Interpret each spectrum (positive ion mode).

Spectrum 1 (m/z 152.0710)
[100.024, 8] [106.065, 4][C7H8N+ loss of CH2O2] [110.009, 5] [110.060, 100][C6H8NO+ loss of C2H2O] [111.063, 7] [128.019, 16] [130.017, 4] [134.060, 83][C8H8NO+ loss of H2O] [135.064, 10] [152.071, 6][C8H10NO2+ precursor]
Ion C8H10NO2+, likely [M+H]+ of C8H9NO2; structure open. Confidence 0.98. Eluted at 1.6 min.
Ranked candidates for C8H9NO2 [M+H]+: Acetaminophen, CC(=O)Nc1ccc(O)cc1, p=0.15 | 2-Acetamidophenol, CC(=O)Nc1ccccc1O, p=0.07 | 1-(2-amino-3-hydroxyphenyl)ethanone, CC(=O)c1cccc(O)c1N, p=0.06 | 1-(2-Amino-5-hydroxyphenyl)ethanone, CC(=O)c1cc(O)ccc1N, p=0.04 | 1-(5-amino-2-hydroxyphenyl)ethanone, CC(=O)c1cc(N)ccc1O, p=0.04 | something else, p=0.64

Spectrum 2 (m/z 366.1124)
[86.097, 28][C5H12N+] [88.040, 20][C3H6NO2+] [130.050, 50][C5H8NO3+] [136.076, 47][C8H10NO+] [157.076, 38][C10H9N2+] [174.037, 20][C10H8NS+] [203.082, 100][C11H11N2O2+] [204.085, 12] [220.043, 33][C11H10NO2S+] [249.160, 20]
Tentative composition C16H20N3O5S+. Confidence 0.66. Eluted at 1.6 min.
Ranked candidates for C16H19N3O5S [M+H]+: CC(=O)NC(CSC(c1c[nH]c2ccccc12)C(N)C(=O)O)C(=O)O (in silico), p=0.17 | something else, p=0.83

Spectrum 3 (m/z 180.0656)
[79.055, 10][C6H7+] [105.034, 11][C7H5O+ loss of C2H5NO2] [106.065, 24][C7H8N+ loss of C2H2O3] [107.049, 28][C7H7O+ loss of C2H3NO2] [108.045, 100][C6H6NO+ loss of C3H4O2] [109.048, 7] [120.081, 16] [134.060, 43][C8H8NO+ loss of CH2O2] [135.044, 47][C8H7O2+ loss of CH3NO] [152.071, 45][C8H10NO2+ loss of CO]
Ion formula C9H10NO3+; adduct and structure open. Confidence 0.99. Eluted at 1.4 min.
Ranked candidates: 2-[2-formyl-5-(hydroxymethyl)pyrrol-1-yl]propanoic acid, CC(C(=O)O)n1c(C=O)ccc1CO as [M+H-H2O]+ (in silico), p=0.12 | CC1C(=O)OCc2ccc(C=O)n21 as [M+H]+, p=0.08 | something else, p=0.80

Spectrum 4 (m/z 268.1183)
[86.060, 100][C4H8NO+] [87.044, 9][C4H7O2+] [104.071, 20][C4H10NO2+] [107.049, 8][C7H7O+] [120.066, 5][C4H10NO3+] [123.044, 40][C7H7O2+] [165.055, 34][C9H9O3+] [213.141, 5] [224.092, 4][C11H14NO4+ loss of C2H4O] [268.118, 7][C13H18NO5+ precursor]
Ion formula C13H18NO5+; adduct and structure open. Class: Carboxylic acids and derivatives. Confidence 1.00. Eluted at 1.5 min.

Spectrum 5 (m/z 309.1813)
[84.081, 65][C5H10N+] [86.097, 21][C5H12N+] [130.086, 29][C6H12NO2+] [134.097, 21][C9H12N+] [186.128, 81][C13H16N+] [193.990, 13] [249.160, 17][C14H21N2O2+ loss of C2H4O2] [291.171, 100][C16H23N2O3+ loss of H2O] [292.174, 15] [309.181, 38][C16H25N2O4+ precursor]
Ion C16H25N2O4+, likely [M+H]+ of C16H24N2O4; structure open. Confidence 0.79. Eluted at 1.4 min.

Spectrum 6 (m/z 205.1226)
[91.054, 5][C7H7+] [93.070, 38][C7H9+] [94.073, 3] [100.076, 3] [121.065, 100][C8H9O+ loss of C5H8O] [122.068, 9] [133.032, 3] [159.117, 4][C12H15+ loss of CH2O2] [178.050, 4] [205.122, 14][C13H17O2+ precursor]
Ion formula C13H17O2+; adduct and structure open. Confidence 0.99. Eluted at 1.6 min.

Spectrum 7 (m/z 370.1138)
[70.066, 17][C4H8N+] [85.029, 15][C4H5O2+] [116.071, 44][C5H10NO2+] [162.055, 100][C9H8NO2+] [163.059, 10] [173.092, 12] [187.108, 9] [190.050, 29][C10H8NO3+] [197.092, 19] [208.061, 38][C10H10NO4+]
Ion C16H20NO9+, likely [M+H]+ of C16H19NO9; structure open. Confidence 0.97. Eluted at 1.5 min.

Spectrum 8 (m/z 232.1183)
[57.070, 70][C4H9+] [72.081, 33][C4H10N+] [74.060, 16][C3H8NO+] [84.045, 37][C4H6NO+] [86.097, 42][C5H12N+] [102.055, 28][C4H8NO2+] [130.050, 100][C5H8NO3+] [134.060, 57][C8H8NO+ loss of C2H10O4] [135.064, 15] [148.061, 91][C5H10NO4+ loss of C5H8O]
Ion C10H18NO5+, likely [M+H]+ of C10H17NO5; structure open. Confidence 0.92. Eluted at 1.5 min.
Ranked candidates for C10H17NO5 [M+H]+: CC(C)CC(=O)NC(CCC(=O)O)C(=O)O, p=0.18 | 2-(2-methylbutanoylamino)pentanedioic acid, CCC(C)C(=O)NC(CCC(=O)O)C(=O)O, p=0.10 | something else, p=0.72

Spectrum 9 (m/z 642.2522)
[70.066, 55][C4H8N+] [88.039, 4] [110.071, 64][C5H8N3+] [116.071, 5][C5H10NO2+] [156.077, 100][C6H10N3O2+] [166.061, 7][C7H8N3O2+] [207.124, 7][C10H15N4O+] [235.119, 64][C11H15N4O2+] [247.108, 6][C13H15N2O3+] [253.130, 33][C11H17N4O3+]
Ion formula C29H36N7O10+; adduct and structure open. Confidence 0.98. Eluted at 1.5 min.

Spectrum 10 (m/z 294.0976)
[69.034, 57][C4H5O+] [86.097, 36] [90.037, 16] [120.081, 36][C8H10N+] [132.048, 11] [136.076, 32][C8H10NO+] [162.055, 100][C9H8NO2+] [166.087, 34][C9H12NO2+] [181.050, 11][C9H9O4+] [276.087, 26][C14H14NO5+ loss of H2O]
Ion formula C14H16NO6+; adduct and structure open. Confidence 0.99. Eluted at 1.5 min.

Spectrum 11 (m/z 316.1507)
[70.065, 11][C4H8N+] [86.097, 100][C5H12N+] [115.050, 8][C4H7N2O2+] [116.071, 11][C5H10NO2+] [130.065, 7][C9H8N+] [132.102, 19][C6H14NO2+] [143.045, 15][C5H7N2O3+] [149.060, 33][C9H9O2+] [150.063, 8] [185.056, 48][C7H9N2O4+]
Ion C13H22N3O6+, likely [M+H]+ of C13H21N3O6; structure open. Confidence 0.93. Eluted at 1.6 min.

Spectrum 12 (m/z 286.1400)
[70.066, 5][C4H8N+] [85.040, 6][C3H5N2O+] [86.097, 100][C5H12N+] [87.100, 5] [113.035, 6][C4H5N2O2+] [127.087, 3] [132.102, 17][C6H14NO2+] [155.045, 26][C6H7N2O3+] [155.082, 2] [240.134, 3]
Ion C12H20N3O5+, likely [M+H]+ of C12H19N3O5; structure open. Confidence 0.93. Eluted at 1.6 min.
Ranked candidates for C12H19N3O5 [M+H]+: CC(C)CC(NC(=O)CCC1NC(=O)NC1=O)C(=O)O, p=0.26 | something else, p=0.74

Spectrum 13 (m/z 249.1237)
[70.066, 10][C4H8N+] [86.060, 28][C4H8NO+] [86.097, 11][C5H12N+] [102.055, 39][C4H8NO2+] [120.081, 100][C8H10N+] [134.060, 61][C8H8NO+] [135.064, 14] [146.060, 23][C9H8NO+] [190.087, 20][C11H12NO2+ loss of C2H5NO] [249.124, 11][C13H17N2O3+ precursor]
Ion C13H17N2O3+, likely [M+H]+ of C13H16N2O3; structure open. Confidence 0.80. Eluted at 1.5 min.

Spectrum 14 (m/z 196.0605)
[124.040, 71][C6H6NO2+ loss of C3H4O2] [135.044, 35][C8H7O2+ loss of CH3NO2] [136.040, 97][C7H6NO2+ loss of C2H4O2] [137.060, 25][C8H9O2+ loss of CHNO2] [139.123, 40] [140.071, 46][C7H10NO2+ loss of C2O2] [152.071, 35][C8H10NO2+ loss of CO2] [154.050, 100][C7H8NO3+ loss of C2H2O] [178.050, 23][C9H8NO3+ loss of H2O] [196.061, 28][C9H10NO4+ precursor]
Ion C9H10NO4+, likely [M+H]+ of C9H9NO4; structure open. Confidence 0.99. Eluted at 1.4 min.
Ranked candidates for C9H9NO4 [M+H]+: N-Acetyl Mesalazine, CC(=O)Nc1ccc(O)c(C(=O)O)c1, p=0.20 | 3-Acetamido-4-hydroxybenzoic acid, CC(=O)Nc1cc(C(=O)O)ccc1O, p=0.06 | something else, p=0.74

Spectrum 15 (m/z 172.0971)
[69.070, 7][C5H9+] [95.086, 7][C7H11+ loss of CH3NO3] [98.097, 9][C6H12N+ loss of C2H2O3] [112.076, 18][C6H10NO+ loss of C2H4O2] [126.092, 100][C7H12NO+ loss of CH2O2] [127.095, 7] [140.071, 9][C7H10NO2+ loss of CH4O] [146.060, 7] [154.086, 29][C8H12NO2+ loss of H2O] [172.097, 15][C8H14NO3+ precursor]
Ion formula C8H14NO3+; adduct and structure open. Confidence 1.00. Eluted at 1.5 min.

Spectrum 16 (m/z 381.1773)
[99.055, 12][C4H7N2O+] [117.066, 11][C4H9N2O2+] [120.081, 58][C8H10N+] [127.050, 20][C5H7N2O2+] [145.061, 15][C5H9N2O3+] [153.066, 32][C7H9N2O2+] [166.086, 100][C9H12NO2+] [170.093, 14][C7H12N3O2+] [198.087, 63][C8H12N3O3+] [237.124, 52][C12H17N2O3+]
Ion C17H25N4O6+, likely [M+H]+ of C17H24N4O6; structure open. Confidence 0.98. Eluted at 1.6 min.
Ranked candidates for C17H24N4O6 [M+H]+: CC(NC(=O)C(CO)NC(=O)CN)C(=O)NC(Cc1ccccc1)C(=O)O (in silico), p=0.22 | something else, p=0.78

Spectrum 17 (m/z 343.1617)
[70.066, 34][C4H8N+] [86.097, 92][C5H12N+] [105.034, 66][C7H5O+] [116.071, 26][C5H10NO2+] [132.102, 21][C6H14NO2+] [163.076, 91][C10H11O2+] [178.073, 24] [185.092, 14][C8H13N2O3+] [195.040, 100][C8H7N2O4+] [212.067, 74][C8H10N3O4+]
Ion C14H23N4O6+, likely [M+H]+ of C14H22N4O6; structure open. Confidence 0.95. Eluted at 1.6 min.

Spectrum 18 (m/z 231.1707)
[57.070, 18][C4H9+] [86.097, 100][C5H12N+] [100.076, 23][C5H10NO+] [101.060, 18][C5H9O2+] [118.086, 73][C5H12NO2+] [130.050, 22][C5H8NO3+] [134.060, 50] [148.061, 24] [196.133, 22][C11H18NO2+ loss of H2O + NH3] [231.171, 25][C11H23N2O3+ precursor]
Ion C11H23N2O3+, likely [M+H]+ of C11H22N2O3; structure open. Class: Carboxylic acids and derivatives. Confidence 0.94. Eluted at 1.6 min.

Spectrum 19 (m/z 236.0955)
[75.027, 80][C3H7S+] [109.029, 9][C6H5O2+] [120.081, 5][C8H10N+] [152.071, 100][C8H10NO2+ loss of CH8O2S] [153.074, 10] [163.039, 7] [200.074, 9][C9H14NO2S+ loss of 2 H2O] [208.061, 20] [218.085, 7][C9H16NO3S+ loss of H2O] [236.095, 5][C9H18NO4S+ precursor]
Ion C9H18NO4S+, likely [M+H]+ of C9H17NO4S; structure open. Confidence 0.96. Eluted at 1.5 min.
Ranked candidates for C9H17NO4S [M+H]+: CSCCNC(=O)CC(C)(O)CC(=O)O (in silico), p=0.12 | something else, p=0.88

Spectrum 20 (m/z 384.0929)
[70.065, 4][C4H8N+] [85.029, 10][C4H5O2+] [113.023, 5][C5H5O3+] [141.018, 9][C6H5O4+] [162.055, 100][C9H8NO2+] [163.058, 10] [173.092, 5] [190.050, 25][C10H8NO3+] [208.061, 32][C10H10NO4+] [307.129, 8]
Ion C16H18NO10+, likely [M+H]+ of C16H17NO10; structure open. Confidence 0.97. Eluted at 1.6 min.

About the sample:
Sample origin: Mus musculus
Mass spectrometer: Q Exactive
Sample: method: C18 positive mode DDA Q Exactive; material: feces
Title: Maternal Infant Mouse Antibiotics
